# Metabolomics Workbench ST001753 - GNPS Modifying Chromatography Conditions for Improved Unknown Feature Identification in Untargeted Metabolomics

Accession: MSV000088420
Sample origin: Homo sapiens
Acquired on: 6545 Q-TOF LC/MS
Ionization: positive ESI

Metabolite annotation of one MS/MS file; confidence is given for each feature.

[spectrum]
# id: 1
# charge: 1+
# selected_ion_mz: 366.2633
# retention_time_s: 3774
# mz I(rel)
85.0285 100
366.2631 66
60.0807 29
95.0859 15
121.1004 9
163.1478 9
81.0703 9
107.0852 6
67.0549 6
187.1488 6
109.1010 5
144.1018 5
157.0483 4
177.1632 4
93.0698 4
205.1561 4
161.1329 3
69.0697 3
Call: Fragments are those of a acylcarnitine. Mass fits CAR 14:3, C21H35NO4, as [M+H]+. The chain is known only by its carbons and double bonds.
Annotated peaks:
60.0807: C3H10N+
67.0549: C5H7+
81.0703: C6H9+
85.0285: C4H5O2+
93.0698: C7H9+
95.0859: C7H11+
107.0852: C8H11+
109.1010: C8H13+
121.1004: C9H13+
144.1018: C7H14NO2+
157.0483: C7H9O4+
163.1478: C12H19+
177.1632: C13H21+
366.2631: C21H36NO4+ (precursor)

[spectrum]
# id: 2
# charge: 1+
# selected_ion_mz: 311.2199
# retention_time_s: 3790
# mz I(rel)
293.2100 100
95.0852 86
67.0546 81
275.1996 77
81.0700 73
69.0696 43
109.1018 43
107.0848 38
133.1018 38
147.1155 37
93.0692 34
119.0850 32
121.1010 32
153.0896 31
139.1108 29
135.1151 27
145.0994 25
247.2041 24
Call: Composition C18H31O4+; not identified further.
Annotated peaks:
67.0546: C5H7+
69.0696: C5H9+
81.0700: C6H9+
93.0692: C7H9+
95.0852: C7H11+
107.0848: C8H11+
109.1018: C8H13+
119.0850: C9H11+
121.1010: C9H13+
133.1018: C10H13+
139.1108: C9H15O+
247.2041: C17H27O+ (loss of CH2O2 + H2O)
275.1996: C18H27O2+ (loss of 2 H2O)
293.2100: C18H29O3+ (loss of H2O)

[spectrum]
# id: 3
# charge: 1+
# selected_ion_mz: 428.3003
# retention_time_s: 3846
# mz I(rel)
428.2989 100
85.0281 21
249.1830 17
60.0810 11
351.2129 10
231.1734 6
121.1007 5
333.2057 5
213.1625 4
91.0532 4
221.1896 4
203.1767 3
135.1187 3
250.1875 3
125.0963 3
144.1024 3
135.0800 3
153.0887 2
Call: Lipid: CAR 16:2;O2 (C23H41NO6, [M+H]+).
Annotated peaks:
60.0810: C3H10N+
85.0281: C4H5O2+
91.0532: C7H7+
121.1007: C9H13+
125.0963: C8H13O+
135.0800: C9H11O+
144.1024: C7H14NO2+
213.1625: C16H21+
221.1896: C15H25O+
231.1734: C16H23O+
333.2057: C20H29O4+ (loss of C3H13NO2)
428.2989: C23H42NO6+ (precursor)

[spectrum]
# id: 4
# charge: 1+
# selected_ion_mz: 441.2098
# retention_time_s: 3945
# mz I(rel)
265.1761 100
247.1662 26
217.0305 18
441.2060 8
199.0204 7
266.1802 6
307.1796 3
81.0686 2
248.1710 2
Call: Ion C20H34NaO9+, likely [M+Na]+ of C20H34O9; structure open.
Annotated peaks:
199.0204: C6H8NaO6+
217.0305: C6H10NaO7+
247.1662: C14H24NaO2+
265.1761: C14H26NaO3+
441.2060: C20H34NaO9+ (precursor)

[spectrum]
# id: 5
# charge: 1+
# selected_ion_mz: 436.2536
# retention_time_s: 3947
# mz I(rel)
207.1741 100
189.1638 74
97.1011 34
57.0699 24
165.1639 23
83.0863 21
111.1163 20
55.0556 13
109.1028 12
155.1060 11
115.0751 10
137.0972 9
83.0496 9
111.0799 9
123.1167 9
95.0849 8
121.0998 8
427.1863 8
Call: Ion C20H38NO9+, likely [M+NH4]+ of C20H34O9; structure open.
Annotated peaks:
57.0699: C4H9+
83.0496: C5H7O+
83.0863: C6H11+
95.0849: C7H11+
97.1011: C7H13+
111.0799: C7H11O+
111.1163: C8H15+
115.0751: C6H11O2+
123.1167: C9H15+
155.1060: C9H15O2+
165.1639: C12H21+
189.1638: C14H21+
207.1741: C14H23O+

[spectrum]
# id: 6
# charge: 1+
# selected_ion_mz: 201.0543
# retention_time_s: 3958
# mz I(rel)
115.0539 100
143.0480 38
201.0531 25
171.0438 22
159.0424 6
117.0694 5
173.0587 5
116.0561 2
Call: Composition C12H9O3+; not identified further.
Annotated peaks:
115.0539: C9H7+ (loss of C3H2O3)
117.0694: C9H9+ (loss of C3O3)
143.0480: C10H7O+ (loss of C2H2O2)
171.0438: C11H7O2+ (loss of CH2O)
173.0587: C11H9O2+ (loss of CO)
201.0531: C12H9O3+ (precursor)
Ranked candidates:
Piperic Acid, O=C(O)C=CC=Cc1ccc2c(c1)OCO2 as [M+H-H2O]+: 0.30
4-(1,3-benzodioxol-5-ylmethylidene)cyclobut-2-en-1-one, O=C1C=CC1=Cc1ccc2c(c1)OCO2 as [M+H]+: 0.03
other: 0.67

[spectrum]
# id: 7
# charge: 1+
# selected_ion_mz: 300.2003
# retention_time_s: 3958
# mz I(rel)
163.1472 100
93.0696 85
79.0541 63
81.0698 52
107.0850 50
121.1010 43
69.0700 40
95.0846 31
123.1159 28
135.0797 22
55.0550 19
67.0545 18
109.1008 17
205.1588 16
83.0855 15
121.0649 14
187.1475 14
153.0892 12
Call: Composition C16H30NO2S+; not identified further.
Annotated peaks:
55.0550: C4H7+
67.0545: C5H7+
69.0700: C5H9+
79.0541: C6H7+
81.0698: C6H9+
83.0855: C6H11+
93.0696: C7H9+
95.0846: C7H11+
107.0850: C8H11+
109.1008: C8H13+
121.0649: C8H9O+
121.1010: C9H13+
123.1159: C9H15+
135.0797: C9H11O+
163.1472: C12H19+
187.1475: C14H19+
205.1588: C14H21O+ (loss of C2H9NOS)

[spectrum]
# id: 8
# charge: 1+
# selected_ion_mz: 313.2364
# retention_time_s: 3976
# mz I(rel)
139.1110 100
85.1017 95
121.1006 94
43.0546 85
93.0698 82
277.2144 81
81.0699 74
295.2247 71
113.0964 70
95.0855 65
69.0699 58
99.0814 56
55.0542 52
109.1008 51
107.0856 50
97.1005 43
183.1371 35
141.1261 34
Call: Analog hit: FA 18:1;O2 | [M+H-H2O]+ | delta +15.9949 | +O. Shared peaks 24, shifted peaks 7. That gives C18H33O4+. The formula is firmer than the structure.
Annotated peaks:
55.0542: C4H7+
69.0699: C5H9+
81.0699: C6H9+
85.1017: C6H13+
93.0698: C7H9+
95.0855: C7H11+
97.1005: C7H13+
107.0856: C8H11+
109.1008: C8H13+
113.0964: C7H13O+
121.1006: C9H13+
139.1110: C9H15O+
183.1371: C11H19O2+
277.2144: C18H29O2+ (loss of 2 H2O)
295.2247: C18H31O3+ (loss of H2O)

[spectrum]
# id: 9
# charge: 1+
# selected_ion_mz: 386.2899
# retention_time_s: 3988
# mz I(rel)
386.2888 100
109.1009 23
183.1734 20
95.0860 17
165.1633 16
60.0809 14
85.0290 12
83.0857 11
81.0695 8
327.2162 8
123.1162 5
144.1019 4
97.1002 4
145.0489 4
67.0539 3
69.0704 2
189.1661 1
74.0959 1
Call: acylcarnitine; CAR 14:1;O; C21H39NO5; [M+H]+.
Annotated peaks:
60.0809: C3H10N+
67.0539: C5H7+
69.0704: C5H9+
74.0959: C4H12N+
81.0695: C6H9+
83.0857: C6H11+
85.0290: C4H5O2+
95.0860: C7H11+
97.1002: C7H13+
109.1009: C8H13+
123.1162: C9H15+
144.1019: C7H14NO2+
145.0489: C6H9O4+
165.1633: C12H21+
183.1734: C12H23O+
327.2162: C18H31O5+ (loss of C3H9N)
386.2888: C21H40NO5+ (precursor)

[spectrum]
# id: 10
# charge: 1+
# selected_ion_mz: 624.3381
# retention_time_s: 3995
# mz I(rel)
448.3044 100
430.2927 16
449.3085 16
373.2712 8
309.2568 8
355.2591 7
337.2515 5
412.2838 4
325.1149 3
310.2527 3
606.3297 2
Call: Ion C32H50NO11+, likely [M+H]+ of C32H49NO11; structure open.
Annotated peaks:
309.2568: C23H33+
337.2515: C24H33O+
373.2712: C24H37O3+
430.2927: C26H40NO4+
448.3044: C26H42NO5+
Ranked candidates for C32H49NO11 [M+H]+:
CC(CCC(=O)NCC(=O)O)C1CCC2C3CCC4CC(OC(=O)C(O)C(O)C(O)C(O)C=O)CCC4(C)C3CC(=O)C12C (in silico): 0.12
CC(CCC(=O)NCC(=O)O)C1CCC2C3CCC4CC(OC5OC(C(=O)O)C(O)C(O)C5O)CCC4(C)C3CC(=O)C12C (in silico): 0.03
other: 0.85

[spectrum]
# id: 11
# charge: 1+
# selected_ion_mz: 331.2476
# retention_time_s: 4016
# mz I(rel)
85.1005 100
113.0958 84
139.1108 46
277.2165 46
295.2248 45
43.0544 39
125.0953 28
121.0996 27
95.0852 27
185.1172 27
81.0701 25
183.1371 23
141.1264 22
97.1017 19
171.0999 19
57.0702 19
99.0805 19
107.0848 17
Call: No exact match. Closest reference: FA 18:1;O2 ([M+H]+ 315.2530), shifted by +15.9949 (+O). (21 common, 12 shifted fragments) Formula C18H34O5, [M+H]+. The scaffold is a hypothesis.
Annotated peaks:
57.0702: C4H9+
81.0701: C6H9+
85.1005: C6H13+
95.0852: C7H11+
97.1017: C7H13+
99.0805: C6H11O+
107.0848: C8H11+
113.0958: C7H13O+
125.0953: C8H13O+
139.1108: C9H15O+
183.1371: C11H19O2+
277.2165: C18H29O2+ (loss of 3 H2O)
295.2248: C18H31O3+ (loss of 2 H2O)

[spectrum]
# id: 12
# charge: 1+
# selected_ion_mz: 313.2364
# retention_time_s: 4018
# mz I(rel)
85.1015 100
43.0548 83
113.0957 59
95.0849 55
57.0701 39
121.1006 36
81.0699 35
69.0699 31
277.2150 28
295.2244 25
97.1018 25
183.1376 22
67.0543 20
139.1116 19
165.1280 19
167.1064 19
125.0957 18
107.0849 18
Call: Composition C18H33O4+; not identified further.
Annotated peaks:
43.0548: C3H7+
57.0701: C4H9+
67.0543: C5H7+
69.0699: C5H9+
81.0699: C6H9+
85.1015: C6H13+
95.0849: C7H11+
97.1018: C7H13+
107.0849: C8H11+
113.0957: C7H13O+
121.1006: C9H13+
125.0957: C8H13O+
139.1116: C9H15O+
167.1064: C10H15O2+
183.1376: C11H19O2+
277.2150: C18H29O2+ (loss of 2 H2O)

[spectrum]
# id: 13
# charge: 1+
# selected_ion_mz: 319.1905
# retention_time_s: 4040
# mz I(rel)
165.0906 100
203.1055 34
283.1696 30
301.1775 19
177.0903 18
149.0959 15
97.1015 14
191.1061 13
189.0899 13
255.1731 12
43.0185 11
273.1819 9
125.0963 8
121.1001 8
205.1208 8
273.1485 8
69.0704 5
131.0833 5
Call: Composition C19H27O4+; not identified further.
Annotated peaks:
43.0185: C2H3O+
69.0704: C5H9+
97.1015: C7H13+
121.1001: C9H13+
125.0963: C8H13O+
149.0959: C10H13O+
165.0906: C10H13O2+
177.0903: C11H13O2+
189.0899: C12H13O2+
191.1061: C12H15O2+
203.1055: C13H15O2+
205.1208: C13H17O2+
255.1731: C18H23O+ (loss of CH2O2 + H2O)
273.1485: C17H21O3+ (loss of C2H6O)
283.1696: C19H23O2+ (loss of 2 H2O)

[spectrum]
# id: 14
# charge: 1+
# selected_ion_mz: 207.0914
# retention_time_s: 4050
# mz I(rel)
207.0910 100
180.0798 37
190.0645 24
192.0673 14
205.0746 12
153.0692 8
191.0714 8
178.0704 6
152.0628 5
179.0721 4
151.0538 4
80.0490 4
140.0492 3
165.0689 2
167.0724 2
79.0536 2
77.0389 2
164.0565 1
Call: Ion C14H11N2+, likely [M+H]+ of C14H10N2; structure open.
Annotated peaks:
77.0389: C6H5+
79.0536: C6H7+
80.0490: C5H6N+
140.0492: C10H6N+ (loss of C4H5N)
151.0538: C12H7+ (loss of C2H4N2)
153.0692: C12H9+ (loss of C2H2N2)
165.0689: C13H9+ (loss of CH2N2)
179.0721: C13H9N+•
180.0798: C13H10N+ (loss of HCN)
190.0645: C14H8N+ (loss of NH3)
192.0673: C13H8N2+•
207.0910: C14H11N2+ (precursor)
Ranked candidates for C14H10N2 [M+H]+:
Phenanthrene-9,10-diimine, N=C1C(=N)c2ccccc2-c2ccccc21: 0.08
C1=c2cccc3c2=C(NN1)c1ccccc1-3: 0.05
phenanthrene-1,2-diimine, N=C1C=Cc2c(ccc3ccccc23)C1=N: 0.03
other: 0.84

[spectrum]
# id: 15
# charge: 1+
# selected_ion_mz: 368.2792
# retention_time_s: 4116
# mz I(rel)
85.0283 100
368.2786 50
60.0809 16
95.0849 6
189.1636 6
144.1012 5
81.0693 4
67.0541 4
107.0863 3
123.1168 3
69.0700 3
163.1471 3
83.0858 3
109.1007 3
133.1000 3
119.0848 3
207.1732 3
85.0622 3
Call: Composition C21H38NO4+; not identified further.
Annotated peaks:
60.0809: C3H10N+
81.0693: C6H9+
85.0283: C4H5O2+
95.0849: C7H11+
144.1012: C7H14NO2+
189.1636: C14H21+
368.2786: C21H38NO4+ (precursor)

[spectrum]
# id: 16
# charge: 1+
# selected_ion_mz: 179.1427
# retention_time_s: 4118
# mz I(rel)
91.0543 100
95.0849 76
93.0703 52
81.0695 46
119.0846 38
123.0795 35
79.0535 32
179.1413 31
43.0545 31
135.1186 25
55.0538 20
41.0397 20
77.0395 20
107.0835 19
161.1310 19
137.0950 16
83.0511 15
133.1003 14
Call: Ion C12H19O+, likely [M+H]+ of C12H18O; structure open.
Annotated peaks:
43.0545: C3H7+
55.0538: C4H7+
79.0535: C6H7+
81.0695: C6H9+ (loss of C6H10O)
91.0543: C7H7+ (loss of C5H12O)
93.0703: C7H9+ (loss of C5H10O)
95.0849: C7H11+ (loss of C5H8O)
119.0846: C9H11+ (loss of C3H8O)
123.0795: C8H11O+ (loss of C4H8)
133.1003: C10H13+ (loss of C2H6O)
137.0950: C9H13O+ (loss of C3H6)
179.1413: C12H19O+ (precursor)

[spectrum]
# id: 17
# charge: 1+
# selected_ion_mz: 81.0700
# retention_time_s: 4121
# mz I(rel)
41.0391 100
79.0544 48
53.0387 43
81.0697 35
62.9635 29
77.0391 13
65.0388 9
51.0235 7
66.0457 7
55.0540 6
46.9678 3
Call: Ion formula probably C6H9+. Co-elutes with 16, which gives this ion as a fragment: possibly formed in the source.
Annotated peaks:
41.0391: C3H5+ (loss of C3H4)
51.0235: C4H3+ (loss of C2H6)
53.0387: C4H5+ (loss of C2H4)
55.0540: C4H7+ (loss of C2H2)
65.0388: C5H5+ (loss of CH4)
81.0697: C6H9+ (precursor)

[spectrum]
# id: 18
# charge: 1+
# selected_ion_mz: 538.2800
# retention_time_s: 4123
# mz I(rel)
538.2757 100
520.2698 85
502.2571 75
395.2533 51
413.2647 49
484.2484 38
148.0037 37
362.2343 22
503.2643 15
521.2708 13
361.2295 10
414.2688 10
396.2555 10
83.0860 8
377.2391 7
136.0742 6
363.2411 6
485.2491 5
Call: Formula C26H45NO7S, ion [M+Na]+. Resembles Taurocholic acid (CC(CCC(O)=NCCS(=O)(=O)O)C1CCC2C3C(O)CC4CC(O)CCC4(C)C3CC(O)C12C) but not peak for peak; possibly an isomer.
Annotated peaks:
148.0037: C2H7NNaO3S+
413.2647: C24H38NaO4+
520.2698: C26H43NNaO6S+ (loss of H2O)
538.2757: C26H45NNaO7S+ (precursor)

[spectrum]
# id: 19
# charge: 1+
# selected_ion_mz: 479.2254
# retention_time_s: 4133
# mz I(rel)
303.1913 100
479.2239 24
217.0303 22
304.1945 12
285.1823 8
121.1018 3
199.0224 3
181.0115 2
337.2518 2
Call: Ion C23H36NaO9+, likely [M+Na]+ of C23H36O9; structure open.
Annotated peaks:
217.0303: C6H10NaO7+
285.1823: C17H26NaO2+
303.1913: C17H28NaO3+
479.2239: C23H36NaO9+ (precursor)

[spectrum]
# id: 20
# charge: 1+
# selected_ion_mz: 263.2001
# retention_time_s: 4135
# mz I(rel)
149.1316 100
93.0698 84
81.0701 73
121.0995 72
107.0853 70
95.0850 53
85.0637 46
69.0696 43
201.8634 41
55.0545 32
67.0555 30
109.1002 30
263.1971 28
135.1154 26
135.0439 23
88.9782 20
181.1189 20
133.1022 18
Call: Composition C17H27O2+; not identified further.
Annotated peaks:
55.0545: C4H7+
69.0696: C5H9+
81.0701: C6H9+
85.0637: C5H9O+
93.0698: C7H9+
95.0850: C7H11+
107.0853: C8H11+
109.1002: C8H13+
135.0439: C8H7O2+
149.1316: C11H17+
263.1971: C17H27O2+ (precursor)

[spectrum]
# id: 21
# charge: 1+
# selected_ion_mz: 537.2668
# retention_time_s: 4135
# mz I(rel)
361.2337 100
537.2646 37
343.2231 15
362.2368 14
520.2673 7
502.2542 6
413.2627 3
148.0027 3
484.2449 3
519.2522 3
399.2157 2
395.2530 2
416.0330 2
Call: Ion C26H42NaO10+, likely [M+Na]+ of C26H42O10; structure open.
Annotated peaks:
343.2231: C20H32NaO3+
361.2337: C20H34NaO4+
537.2646: C26H42NaO10+ (precursor)

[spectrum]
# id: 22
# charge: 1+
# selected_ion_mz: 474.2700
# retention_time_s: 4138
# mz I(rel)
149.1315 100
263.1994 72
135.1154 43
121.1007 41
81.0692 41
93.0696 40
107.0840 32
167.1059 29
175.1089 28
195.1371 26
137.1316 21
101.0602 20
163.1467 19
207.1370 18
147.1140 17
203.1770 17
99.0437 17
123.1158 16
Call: Ion C23H40NO9+, likely [M+NH4]+ of C23H36O9; structure open.
Annotated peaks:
81.0692: C6H9+
93.0696: C7H9+
99.0437: C5H7O2+
101.0602: C5H9O2+
121.1007: C9H13+
123.1158: C9H15+
137.1316: C10H17+
149.1315: C11H17+
167.1059: C10H15O2+
195.1371: C12H19O2+
207.1370: C13H19O2+
263.1994: C17H27O2+

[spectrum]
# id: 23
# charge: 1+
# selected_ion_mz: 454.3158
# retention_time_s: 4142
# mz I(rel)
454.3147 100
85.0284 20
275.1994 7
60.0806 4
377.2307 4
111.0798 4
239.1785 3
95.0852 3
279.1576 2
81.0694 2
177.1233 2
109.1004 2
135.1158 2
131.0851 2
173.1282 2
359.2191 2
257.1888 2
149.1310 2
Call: [M+H]+ of CAR 18:3;O2, C25H43NO6 (rule-based lipid annotation). Only the carbons, unsaturation and extra oxygens of the chain are known.
Annotated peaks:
60.0806: C3H10N+
81.0694: C6H9+
85.0284: C4H5O2+
95.0852: C7H11+
109.1004: C8H13+
111.0798: C7H11O+
131.0851: C10H11+
135.1158: C10H15+
239.1785: C18H23+
275.1994: C18H27O2+
279.1576: C16H23O4+
359.2191: C22H31O4+ (loss of C3H13NO2)
377.2307: C22H33O5+ (loss of C3H11NO)
454.3147: C25H44NO6+ (precursor)

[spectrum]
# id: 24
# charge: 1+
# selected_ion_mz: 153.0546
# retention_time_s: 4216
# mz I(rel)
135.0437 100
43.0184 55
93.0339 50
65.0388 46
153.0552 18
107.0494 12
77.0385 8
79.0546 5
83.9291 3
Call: Composition C8H9O3+; not identified further.
Annotated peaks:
43.0184: C2H3O+
65.0388: C5H5+ (loss of C3H4O3)
77.0385: C6H5+ (loss of C2H4O3)
79.0546: C6H7+ (loss of C2H2O3)
93.0339: C6H5O+ (loss of C2H4O2)
107.0494: C7H7O+ (loss of CH2O2)
135.0437: C8H7O2+ (loss of H2O)
153.0552: C8H9O3+ (precursor)

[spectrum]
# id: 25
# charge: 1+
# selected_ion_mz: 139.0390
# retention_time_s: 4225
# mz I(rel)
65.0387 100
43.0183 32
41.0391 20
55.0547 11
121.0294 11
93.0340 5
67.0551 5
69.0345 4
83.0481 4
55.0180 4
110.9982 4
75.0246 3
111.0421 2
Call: Composition C7H7O3+; not identified further.
Annotated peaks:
41.0391: C3H5+ (loss of C4H2O3)
43.0183: C2H3O+ (loss of C5H4O2)
55.0547: C4H7+ (loss of C3O3)
65.0387: C5H5+ (loss of C2H2O3)
67.0551: C5H7+ (loss of C2O3)
83.0481: C5H7O+ (loss of C2O2)
93.0340: C6H5O+ (loss of CH2O2)

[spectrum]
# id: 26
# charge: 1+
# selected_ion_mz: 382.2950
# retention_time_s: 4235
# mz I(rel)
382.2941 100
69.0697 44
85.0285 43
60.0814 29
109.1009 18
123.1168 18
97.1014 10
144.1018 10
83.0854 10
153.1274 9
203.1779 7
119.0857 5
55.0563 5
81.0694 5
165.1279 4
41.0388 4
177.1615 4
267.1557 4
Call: Composition C22H40NO4+; not identified further.
Annotated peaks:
41.0388: C3H5+
60.0814: C3H10N+
69.0697: C5H9+
81.0694: C6H9+
83.0854: C6H11+
85.0285: C4H5O2+
97.1014: C7H13+
109.1009: C8H13+
119.0857: C9H11+
123.1168: C9H15+
144.1018: C7H14NO2+
153.1274: C10H17O+
165.1279: C11H17O+
382.2941: C22H40NO4+ (precursor)

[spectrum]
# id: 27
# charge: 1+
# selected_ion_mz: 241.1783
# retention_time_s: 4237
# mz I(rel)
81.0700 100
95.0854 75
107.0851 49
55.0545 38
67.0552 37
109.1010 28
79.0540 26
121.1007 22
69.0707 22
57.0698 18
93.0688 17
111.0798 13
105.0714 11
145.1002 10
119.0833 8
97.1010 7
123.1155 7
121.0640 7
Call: Composition C14H25O3+; not identified further.
Annotated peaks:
55.0545: C4H7+
57.0698: C4H9+
69.0707: C5H9+
79.0540: C6H7+
81.0700: C6H9+
93.0688: C7H9+
95.0854: C7H11+
97.1010: C7H13+
107.0851: C8H11+
109.1010: C8H13+
111.0798: C7H11O+
121.0640: C8H9O+
121.1007: C9H13+
145.1002: C11H13+ (loss of C3H12O3)

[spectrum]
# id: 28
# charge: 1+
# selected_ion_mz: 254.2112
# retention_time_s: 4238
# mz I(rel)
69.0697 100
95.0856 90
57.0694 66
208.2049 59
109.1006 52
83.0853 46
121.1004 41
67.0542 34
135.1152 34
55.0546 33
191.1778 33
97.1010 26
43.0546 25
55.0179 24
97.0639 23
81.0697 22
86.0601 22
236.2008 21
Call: Composition C15H28NO2+; not identified further.
Annotated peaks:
43.0546: C3H7+
55.0179: C3H3O+
55.0546: C4H7+
57.0694: C4H9+
67.0542: C5H7+
69.0697: C5H9+
81.0697: C6H9+
83.0853: C6H11+
86.0601: C4H8NO+
95.0856: C7H11+
97.0639: C6H9O+
97.1010: C7H13+
109.1006: C8H13+
121.1004: C9H13+
208.2049: C14H26N+ (loss of CH2O2)
236.2008: C15H26NO+ (loss of H2O)

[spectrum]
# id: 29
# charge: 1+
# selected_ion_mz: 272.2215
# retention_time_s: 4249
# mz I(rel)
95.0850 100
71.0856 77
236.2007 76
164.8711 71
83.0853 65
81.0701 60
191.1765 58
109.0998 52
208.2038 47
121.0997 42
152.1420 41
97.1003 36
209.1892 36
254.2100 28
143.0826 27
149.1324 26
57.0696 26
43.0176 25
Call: Composition C15H30NO3+; not identified further.
Annotated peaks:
43.0176: C2H3O+
57.0696: C4H9+
71.0856: C5H11+
81.0701: C6H9+
83.0853: C6H11+
95.0850: C7H11+
97.1003: C7H13+
149.1324: C11H17+
152.1420: C10H18N+
209.1892: C14H25O+ (loss of CH5NO2)
236.2007: C15H26NO+ (loss of 2 H2O)
254.2100: C15H28NO2+ (loss of H2O)
